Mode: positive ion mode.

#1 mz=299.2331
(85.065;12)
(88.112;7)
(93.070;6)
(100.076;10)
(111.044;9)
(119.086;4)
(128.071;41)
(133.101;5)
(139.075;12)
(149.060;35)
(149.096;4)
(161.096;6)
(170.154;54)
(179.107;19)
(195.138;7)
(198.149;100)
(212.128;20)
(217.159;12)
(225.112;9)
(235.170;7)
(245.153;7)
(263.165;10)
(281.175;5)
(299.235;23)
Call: Likely formula C16H30N2O3 ([M+H]+, ion C16H31N2O3+). Confidence 0.93. Retention 6.4 min.
Fragment ions: 85.065: C5H9O+; 88.112: C5H14N+; 93.070: C7H9+; 100.076: C5H10NO+; 111.044: C6H7O2+; 119.086: C9H11+; 128.071: C6H10NO2+; 133.101: C10H13+; 139.075: C8H11O2+; 149.060: C9H9O2+; 149.096: C10H13O+; 161.096: C11H13O+; 170.154: C10H20NO+; 195.138: C12H19O2+; 198.149: C11H20NO2+; 212.128: C11H18NO3+ loss of C5H13N; 217.159: C15H21O+ loss of CH10N2O2; 235.170: C15H23O2+ loss of CH8N2O; 299.235: C16H31N2O3+ (precursor)

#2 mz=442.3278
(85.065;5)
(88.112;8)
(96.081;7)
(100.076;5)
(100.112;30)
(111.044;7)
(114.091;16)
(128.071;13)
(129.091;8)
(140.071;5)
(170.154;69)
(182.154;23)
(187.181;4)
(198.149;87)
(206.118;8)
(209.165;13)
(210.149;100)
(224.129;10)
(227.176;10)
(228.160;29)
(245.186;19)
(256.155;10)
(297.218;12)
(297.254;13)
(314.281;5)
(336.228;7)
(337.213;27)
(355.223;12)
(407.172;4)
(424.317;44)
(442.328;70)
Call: Composition C23H44N3O5+; not identified further. Confidence 0.98. Retention 6.4 min.
Fragment ions: 85.065: C5H9O+; 88.112: C5H14N+; 96.081: C6H10N+; 100.076: C5H10NO+; 100.112: C6H14N+; 111.044: C6H7O2+; 114.091: C6H12NO+; 128.071: C6H10NO2+; 129.091: C7H13O2+; 140.071: C7H10NO2+; 170.154: C10H20NO+; 182.154: C11H20NO+; 187.181: C10H23N2O+; 198.149: C11H20NO2+; 206.118: C12H16NO2+; 209.165: C12H21N2O+; 210.149: C12H20NO2+; 224.129: C12H18NO3+; 227.176: C12H23N2O2+; 228.160: C12H22NO3+; 245.186: C12H25N2O3+; 256.155: C13H22NO4+; 297.218: C16H29N2O3+; 297.254: C17H33N2O2+; 314.281: C17H36N3O2+; 355.223: C18H31N2O5+ loss of C5H13N; 424.317: C23H42N3O4+ loss of H2O; 442.328: C23H44N3O5+ (precursor)

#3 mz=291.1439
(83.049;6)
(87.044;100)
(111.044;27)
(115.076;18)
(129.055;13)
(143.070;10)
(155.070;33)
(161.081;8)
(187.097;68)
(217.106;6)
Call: Likely formula C13H22O7 ([M+H]+, ion C13H23O7+). Confidence 0.98. Retention 6.8 min.
Fragment ions: 83.049: C5H7O+; 87.044: C4H7O2+; 111.044: C6H7O2+; 115.076: C6H11O2+; 129.055: C6H9O3+; 143.070: C7H11O3+; 155.070: C8H11O3+; 161.081: C7H13O4+; 187.097: C9H15O4+; 217.106: C10H17O5+ loss of C3H6O2

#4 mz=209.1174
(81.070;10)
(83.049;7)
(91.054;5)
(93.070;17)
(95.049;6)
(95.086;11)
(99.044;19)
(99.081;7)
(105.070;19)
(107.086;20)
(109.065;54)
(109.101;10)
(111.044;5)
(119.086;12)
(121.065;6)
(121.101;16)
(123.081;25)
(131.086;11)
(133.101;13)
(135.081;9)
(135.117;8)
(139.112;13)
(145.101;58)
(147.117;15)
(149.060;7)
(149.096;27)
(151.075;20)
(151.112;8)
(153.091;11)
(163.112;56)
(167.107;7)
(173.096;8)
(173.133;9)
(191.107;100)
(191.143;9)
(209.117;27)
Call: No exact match. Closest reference: a known compound, CC(C(=O)O)=C1CCC2(C)CCC(=O)C(C)C2C1=O ([M+H]+ 265.1434), shifted by -56.0262 (-C3H4O). 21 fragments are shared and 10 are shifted. Likely C12H16O3, observed as [M+H]+. Treat the relationship as a lead only. Retention 6.2 min.
Fragment ions: 81.070: C6H9+; 83.049: C5H7O+; 91.054: C7H7+; 93.070: C7H9+; 95.049: C6H7O+; 95.086: C7H11+; 105.070: C8H9+; 107.086: C8H11+; 109.065: C7H9O+; 119.086: C9H11+ loss of C3H6O3; 121.065: C8H9O+ loss of C4H8O2; 121.101: C9H13+ loss of C3H4O3; 123.081: C8H11O+ loss of C4H6O2; 131.086: C10H11+ loss of C2H6O3; 133.101: C10H13+ loss of C2H4O3; 135.081: C9H11O+ loss of C3H6O2; 135.117: C10H15+ loss of C2H2O3; 145.101: C11H13+ loss of CH2O2 + H2O; 147.117: C11H15+ loss of CH2O3; 149.096: C10H13O+ loss of C2H4O2; 151.075: C9H11O2+ loss of C3H6O; 163.112: C11H15O+ loss of CH2O2; 173.096: C12H13O+ loss of 2 H2O; 191.107: C12H15O2+ loss of H2O; 209.117: C12H17O3+ (precursor)

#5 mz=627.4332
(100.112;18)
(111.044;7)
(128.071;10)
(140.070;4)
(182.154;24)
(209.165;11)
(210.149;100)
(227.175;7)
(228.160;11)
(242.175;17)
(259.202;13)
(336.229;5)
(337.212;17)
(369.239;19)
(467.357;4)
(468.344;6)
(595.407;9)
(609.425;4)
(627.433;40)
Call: Likely formula C32H58N4O8 ([M+H]+, ion C32H59N4O8+). Confidence 0.99. Retention 6.7 min.
Fragment ions: 100.112: C6H14N+; 111.044: C6H7O2+; 128.071: C6H10NO2+; 140.070: C7H10NO2+; 182.154: C11H20NO+; 209.165: C12H21N2O+; 210.149: C12H20NO2+; 227.175: C12H23N2O2+; 228.160: C12H22NO3+; 242.175: C13H24NO3+; 259.202: C13H27N2O3+; 336.229: C18H30N3O3+; 337.212: C18H29N2O4+; 369.239: C19H33N2O5+; 468.344: C25H46N3O5+; 595.407: C31H55N4O7+ loss of CH4O; 609.425: C32H57N4O7+ loss of H2O; 627.433: C32H59N4O8+ (precursor)

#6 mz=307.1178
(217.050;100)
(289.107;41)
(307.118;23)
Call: Likely formula C16H18O6 ([M+H]+, ion C16H19O6+). Confidence 0.94. Retention 6.8 min.
Fragment ions: 217.050: C12H9O4+ loss of C4H10O2; 289.107: C16H17O5+ loss of H2O; 307.118: C16H19O6+ (precursor)

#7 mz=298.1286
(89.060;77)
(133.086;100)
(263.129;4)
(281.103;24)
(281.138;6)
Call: Likely formula C14H16O6 ([M+NH4]+, ion C14H20NO6+). Confidence 0.73. Retention 6.3 min.
Candidates for C14H16O6 [M+NH4]+, with the chance of each: O=C1OCCOCCOCCOC(=O)c2ccccc21 (in silico) 0.13; O=C1OCCOCCOCCOC(=O)c2cccc1c2 0.08; O=C1OCCOCCOCCOC(=O)c2ccc1cc2 0.04; none of these 0.75
Fragment ions: 89.060: C4H9O2+; 133.086: C6H13O3+; 281.103: C14H17O6+ loss of NH3

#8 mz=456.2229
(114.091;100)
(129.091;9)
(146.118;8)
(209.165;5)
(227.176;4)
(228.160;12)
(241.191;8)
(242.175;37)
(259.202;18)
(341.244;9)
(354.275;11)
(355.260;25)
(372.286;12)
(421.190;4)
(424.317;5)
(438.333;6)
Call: Composition C22H34NO9+; not identified further. Confidence 0.97. Retention 6.9 min.
Fragment ions: 129.091: C7H13O2+; 228.160: C12H22NO3+; 242.175: C13H24NO3+

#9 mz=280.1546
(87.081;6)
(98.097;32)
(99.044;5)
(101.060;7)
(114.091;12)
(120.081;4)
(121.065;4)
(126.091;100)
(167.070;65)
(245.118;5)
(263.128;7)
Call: Composition C15H22NO4+; not identified further. Confidence 0.98. Retention 6.7 min.
Fragment ions: 87.081: C5H11O+; 98.097: C6H12N+; 99.044: C5H7O2+; 101.060: C5H9O2+; 114.091: C6H12NO+; 120.081: C8H10N+; 121.065: C8H9O+; 126.091: C7H12NO+; 167.070: C9H11O3+; 245.118: C15H17O3+ loss of H2O + NH3; 263.128: C15H19O4+ loss of NH3

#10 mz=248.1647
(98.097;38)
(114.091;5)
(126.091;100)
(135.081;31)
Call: Composition C15H22NO2+; not identified further. Confidence 0.99. Retention 6.8 min.
Fragment ions: 98.097: C6H12N+; 114.091: C6H12NO+; 126.091: C7H12NO+; 135.081: C9H11O+

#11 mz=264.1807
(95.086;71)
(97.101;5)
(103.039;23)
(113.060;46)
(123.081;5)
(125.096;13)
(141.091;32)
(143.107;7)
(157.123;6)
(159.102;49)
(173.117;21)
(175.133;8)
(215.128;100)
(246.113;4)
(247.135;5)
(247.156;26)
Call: Likely formula C12H22O5 ([M+NH4]+, ion C12H26NO5+). Confidence 0.87. Retention 6.3 min.
Fragment ions: 95.086: C7H11+; 97.101: C7H13+; 103.039: C4H7O3+; 113.060: C6H9O2+; 123.081: C8H11O+; 125.096: C8H13O+; 141.091: C8H13O2+; 143.107: C8H15O2+; 157.123: C9H17O2+; 159.102: C8H15O3+; 173.117: C9H17O3+ loss of C3H9NO2; 175.133: C9H19O3+ loss of C3H7NO2; 215.128: C11H19O4+ loss of CH7NO

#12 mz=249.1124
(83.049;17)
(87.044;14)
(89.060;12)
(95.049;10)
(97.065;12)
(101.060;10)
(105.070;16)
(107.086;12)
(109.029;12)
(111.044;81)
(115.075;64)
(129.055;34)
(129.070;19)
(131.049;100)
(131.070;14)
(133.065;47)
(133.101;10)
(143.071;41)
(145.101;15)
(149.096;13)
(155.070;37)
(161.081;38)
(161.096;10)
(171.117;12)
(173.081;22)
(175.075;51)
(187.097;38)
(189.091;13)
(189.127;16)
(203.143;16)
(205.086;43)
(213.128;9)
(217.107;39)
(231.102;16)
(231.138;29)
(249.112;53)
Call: Composition C14H17O4+; not identified further. Confidence 1.00. Retention 6.7 min.
Fragment ions: 83.049: C5H7O+; 87.044: C4H7O2+; 95.049: C6H7O+; 97.065: C6H9O+; 101.060: C5H9O2+; 105.070: C8H9+; 107.086: C8H11+; 109.029: C6H5O2+; 111.044: C6H7O2+; 115.075: C6H11O2+; 129.055: C6H9O3+; 129.070: C10H9+; 131.049: C9H7O+; 131.070: C6H11O3+; 133.065: C9H9O+; 133.101: C10H13+; 143.071: C7H11O3+; 145.101: C11H13+; 149.096: C10H13O+; 155.070: C8H11O3+ loss of C6H6O; 161.081: C7H13O4+ loss of C7H4; 161.096: C11H13O+ loss of C3H4O3; 171.117: C13H15+ loss of CH2O4; 173.081: C8H13O4+ loss of C6H4; 175.075: C11H11O2+ loss of C3H6O2; 189.091: C12H13O2+ loss of C2H4O2; 205.086: C12H13O3+ loss of C2H4O; 231.102: C14H15O3+ loss of H2O; 249.112: C14H17O4+ (precursor)

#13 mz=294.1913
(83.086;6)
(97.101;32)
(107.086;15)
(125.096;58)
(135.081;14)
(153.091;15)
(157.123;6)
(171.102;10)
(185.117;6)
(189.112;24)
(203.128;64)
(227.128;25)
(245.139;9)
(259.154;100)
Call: Likely formula C13H24O6 ([M+NH4]+, ion C13H28NO6+). Confidence 0.99. Retention 6.6 min.
Candidates for C13H24O6 [M+NH4]+, with the chance of each: 9-O-(2,3-dihydroxypropyl) 1-O-methyl nonanedioate, COC(=O)CCCCCCCC(=O)OCC(O)CO (in silico) 0.09; COC(=O)CCCCCCCC(=O)OC(CO)CO (in silico) 0.03; none of these 0.88
Fragment ions: 83.086: C6H11+; 97.101: C7H13+; 107.086: C8H11+; 125.096: C8H13O+; 135.081: C9H11O+; 153.091: C9H13O2+; 157.123: C9H17O2+; 185.117: C10H17O3+; 189.112: C9H17O4+; 203.128: C10H19O4+ loss of C3H9NO2; 227.128: C12H19O4+ loss of CH9NO2; 245.139: C12H21O5+ loss of CH7NO; 259.154: C13H23O5+ loss of H2O + NH3

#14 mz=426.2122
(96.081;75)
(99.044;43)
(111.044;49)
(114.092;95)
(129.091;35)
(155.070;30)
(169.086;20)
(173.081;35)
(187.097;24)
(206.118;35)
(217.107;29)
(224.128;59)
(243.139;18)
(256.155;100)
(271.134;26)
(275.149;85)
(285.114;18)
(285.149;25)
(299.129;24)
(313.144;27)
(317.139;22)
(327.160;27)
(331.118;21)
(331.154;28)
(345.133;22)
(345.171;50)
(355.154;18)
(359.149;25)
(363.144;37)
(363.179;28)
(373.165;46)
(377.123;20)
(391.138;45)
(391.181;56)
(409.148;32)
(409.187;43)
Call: Composition C21H32NO8+; not identified further. Confidence 1.00. Retention 6.2 min.
Fragment ions: 99.044: C5H7O2+; 111.044: C6H7O2+; 129.091: C7H13O2+; 155.070: C8H11O3+; 169.086: C9H13O3+; 173.081: C8H13O4+; 187.097: C9H15O4+; 206.118: C12H16NO2+; 217.107: C10H17O5+; 224.128: C12H18NO3+; 243.139: C16H19O2+; 256.155: C13H22NO4+; 275.149: C13H23O6+; 285.149: C18H21O3+; 299.129: C18H19O4+; 313.144: C19H21O4+; 317.139: C18H21O5+; 327.160: C20H23O4+ loss of CH9NO4; 331.118: C18H19O6+ loss of C3H13NO2; 331.154: C19H23O5+ loss of C2H9NO3; 345.133: C19H21O6+ loss of C2H11NO2; 345.171: C20H25O5+ loss of CH7NO3; 355.154: C21H23O5+ loss of H9NO3; 359.149: C20H23O6+ loss of CH9NO2; 363.144: C19H23O7+ loss of C2H9NO; 373.165: C21H25O6+ loss of 2 H2O + NH3; 409.187: C21H29O8+ loss of NH3

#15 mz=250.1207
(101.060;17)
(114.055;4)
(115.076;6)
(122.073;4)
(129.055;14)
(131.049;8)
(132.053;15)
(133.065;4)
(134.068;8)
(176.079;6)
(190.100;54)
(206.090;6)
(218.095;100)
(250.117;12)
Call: Likely formula C11H20ClNO3 ([M+H]+, ion C11H21ClNO3+). Confidence 0.94. Retention 6.7 min.
Fragment ions: 101.060: C5H9O2+; 114.055: C5H8NO2+; 115.076: C6H11O2+; 122.073: C5H13ClN+; 129.055: C6H9O3+; 133.065: C9H9O+; 190.100: C9H17ClNO+ loss of C2H4O2; 218.095: C10H17ClNO2+ loss of CH4O

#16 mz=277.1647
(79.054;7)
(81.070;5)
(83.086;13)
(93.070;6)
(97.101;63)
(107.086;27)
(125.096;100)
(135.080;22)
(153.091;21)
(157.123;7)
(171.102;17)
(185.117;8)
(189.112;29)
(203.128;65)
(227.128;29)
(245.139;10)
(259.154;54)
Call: Likely formula C13H24O6 ([M+H]+, ion C13H25O6+). Confidence 1.00. Retention 6.5 min.
Candidates for C13H24O6 [M+H]+, with the chance of each: 9-O-(2,3-dihydroxypropyl) 1-O-methyl nonanedioate, COC(=O)CCCCCCCC(=O)OCC(O)CO (in silico) 0.07; none of these 0.93
Fragment ions: 79.054: C6H7+; 81.070: C6H9+; 83.086: C6H11+; 93.070: C7H9+; 97.101: C7H13+; 107.086: C8H11+; 125.096: C8H13O+; 135.080: C9H11O+; 157.123: C9H17O2+; 171.102: C9H15O3+; 185.117: C10H17O3+ loss of C3H8O3; 189.112: C9H17O4+ loss of C4H8O2; 203.128: C10H19O4+ loss of C3H6O2; 227.128: C12H19O4+ loss of CH6O2; 245.139: C12H21O5+ loss of CH4O; 259.154: C13H23O5+ loss of H2O

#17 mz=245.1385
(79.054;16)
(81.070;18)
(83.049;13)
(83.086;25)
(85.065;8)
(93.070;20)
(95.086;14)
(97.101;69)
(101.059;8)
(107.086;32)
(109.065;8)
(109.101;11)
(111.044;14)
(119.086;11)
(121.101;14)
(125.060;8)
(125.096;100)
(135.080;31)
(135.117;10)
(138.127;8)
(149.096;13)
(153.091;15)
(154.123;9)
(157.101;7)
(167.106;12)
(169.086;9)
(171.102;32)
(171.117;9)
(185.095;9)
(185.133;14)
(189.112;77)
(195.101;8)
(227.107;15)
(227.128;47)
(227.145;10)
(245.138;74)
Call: Composition C12H21O5+; not identified further. Confidence 0.99. Retention 6.6 min.
Fragment ions: 79.054: C6H7+; 81.070: C6H9+; 83.049: C5H7O+; 83.086: C6H11+; 85.065: C5H9O+; 93.070: C7H9+; 95.086: C7H11+; 97.101: C7H13+; 101.059: C5H9O2+; 107.086: C8H11+; 109.065: C7H9O+; 109.101: C8H13+; 111.044: C6H7O2+; 119.086: C9H11+; 121.101: C9H13+; 125.060: C7H9O2+; 125.096: C8H13O+; 135.080: C9H11O+; 135.117: C10H15+; 149.096: C10H13O+ loss of C2H8O4; 153.091: C9H13O2+ loss of C3H8O3; 167.106: C10H15O2+ loss of C2H6O3; 169.086: C9H13O3+ loss of C3H8O2; 171.102: C9H15O3+ loss of C3H6O2; 189.112: C9H17O4+ loss of C3H4O; 195.101: C11H15O3+ loss of CH6O2; 227.128: C12H19O4+ loss of H2O; 245.138: C12H21O5+ (precursor)

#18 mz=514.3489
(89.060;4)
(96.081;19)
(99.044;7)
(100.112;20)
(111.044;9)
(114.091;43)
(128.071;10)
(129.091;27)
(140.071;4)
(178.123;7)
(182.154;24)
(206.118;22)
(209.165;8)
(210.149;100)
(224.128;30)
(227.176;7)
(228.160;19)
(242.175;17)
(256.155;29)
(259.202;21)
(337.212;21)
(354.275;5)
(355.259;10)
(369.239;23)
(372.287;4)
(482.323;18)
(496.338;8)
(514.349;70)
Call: Likely formula C26H47N3O7 ([M+H]+, ion C26H48N3O7+). Confidence 1.00. Retention 6.7 min.
Candidates for C26H47N3O7 [M+H]+, with the chance of each: COC(=O)CCCCCNC(=O)CCCCCNC(=O)CCCCCNC(=O)CCCCC(=O)OC 0.46; none of these 0.54
Fragment ions: 96.081: C6H10N+; 99.044: C5H7O2+; 100.112: C6H14N+; 111.044: C6H7O2+; 114.091: C6H12NO+; 128.071: C6H10NO2+; 129.091: C7H13O2+; 140.071: C7H10NO2+; 178.123: C11H16NO+; 182.154: C11H20NO+; 206.118: C12H16NO2+; 209.165: C12H21N2O+; 210.149: C12H20NO2+; 224.128: C12H18NO3+; 227.176: C12H23N2O2+; 228.160: C12H22NO3+; 242.175: C13H24NO3+; 256.155: C13H22NO4+; 259.202: C13H27N2O3+; 337.212: C18H29N2O4+; 354.275: C19H36N3O3+; 355.259: C19H35N2O4+; 369.239: C19H33N2O5+; 372.287: C19H38N3O4+; 482.323: C25H44N3O6+ loss of CH4O; 496.338: C26H46N3O6+ loss of H2O; 514.349: C26H48N3O7+ (precursor)

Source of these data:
Source given for the study: environmental samples
Instrument: Q Exactive
Setting: coral reef
Material: reef water dissolved organic matter
Study: Moorea2021 Diel PearlJam Recharge
